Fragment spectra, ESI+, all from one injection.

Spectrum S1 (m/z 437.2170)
341.1751 (rel. 100) [C21H25O4+ loss of C2H8O4] 299.1642 (rel. 89) [C19H23O3+] 359.1856 (rel. 88) [C21H27O5+ loss of C2H6O3] 107.0855 (rel. 78) [C8H11+] 281.1529 (rel. 76) 419.2067 (rel. 74) [C23H31O7+ loss of H2O] 119.0859 (rel. 69) [C9H11+] 387.1815 (rel. 64) [C22H27O6+ loss of CH6O2] 183.1176 (rel. 62) [C14H15+] 401.1968 (rel. 62) [C23H29O6+ loss of 2 H2O]
ID: C23H33O8+; most likely C23H32O8 as [M+H]+. No structure assigned. Confidence 0.92. Eluted at 8.3 min.

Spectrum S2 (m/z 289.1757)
111.0805 (rel. 100) [C7H11O+] 144.0656 (rel. 73) [C6H10NO3+] 143.0815 (rel. 48) [C6H11N2O2+] 84.0445 (rel. 24) [C4H6NO+] 271.1660 (rel. 18) [C13H23N2O4+ loss of H2O] 128.1069 (rel. 15) [C7H14NO+] 161.0924 (rel. 12) [C6H13N2O3+] 83.0605 (rel. 11) [C4H7N2+] 239.1392 (rel. 7) [C12H19N2O3+ loss of CH6O2] 83.0856 (rel. 6) [C6H11+]
ID: C13H25N2O5+; most likely C13H24N2O5 as [M+H]+. No structure assigned. Class: Carboxylic acids and derivatives. Confidence 0.93. Eluted at 4.0 min.

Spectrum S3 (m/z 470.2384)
150.0913 (rel. 100) [C9H12NO+] 357.1703 (rel. 41) [C21H25O5+] 403.1790 (rel. 40) 421.1946 (rel. 37) 435.2091 (rel. 35) 375.1861 (rel. 33) 375.1364 (rel. 31) 417.1910 (rel. 29) [C23H29O7+ loss of 2 H2O + NH3] 343.1540 (rel. 27) [C20H23O5+] 385.1649 (rel. 27) [C22H25O6+ loss of CH11NO3]
ID: The ion is C23H36NO9+. Confidence 1.00. Eluted at 7.4 min.

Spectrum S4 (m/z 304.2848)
304.2847 (rel. 100) [precursor] 256.2637 (rel. 41) [C16H34NO+ loss of CH4O2] 241.1431 (rel. 11) 88.0758 (rel. 8) [C4H10NO+] 122.0814 (rel. 6) [C4H12NO3+] 255.1599 (rel. 4) 118.0867 (rel. 4) [C5H12NO2+] 153.1273 (rel. 4) [C10H17O+] 205.1217 (rel. 3) 223.1324 (rel. 3)
ID: The ion is C17H38NO3+. Confidence 0.95. Eluted at 9.5 min.
Structure candidates for C17H37NO3 [M+H]+, most likely first: N,N-bis(2-hydroxyethyl)tridecan-1-amine oxide, CCCCCCCCCCCCC[N+]([O-])(CCO)CCO (0.39) | something else (0.61)

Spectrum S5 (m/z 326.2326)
294.2066 (rel. 100) [C17H28NO3+ loss of CH4O] 149.1326 (rel. 78) [C11H17+] 266.2117 (rel. 48) [C16H28NO2+ loss of C2H4O2] 184.1697 (rel. 39) 326.2323 (rel. 24) [precursor] 167.1432 (rel. 23) [C11H19O+] 93.0700 (rel. 9) [C7H9+] 107.0855 (rel. 8) [C8H11+] 97.0649 (rel. 8) [C6H9O+] 111.0441 (rel. 8)
ID: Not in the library, but it fragments like FA 11:1 amide of valine offset by +42.0106 = +C2H2O. That gives C18H31NO4 ([M+H]+). Treat the relationship as a lead only. Eluted at 8.1 min.

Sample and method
Source given for the study: environmental samples
Mass spectrometer: Q Exactive
Extract: solid phase extraction (PPL), methanol
Material: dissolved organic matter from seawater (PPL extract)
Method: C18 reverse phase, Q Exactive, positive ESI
Study: Lab ETNP 2017 and 2018
MassIVE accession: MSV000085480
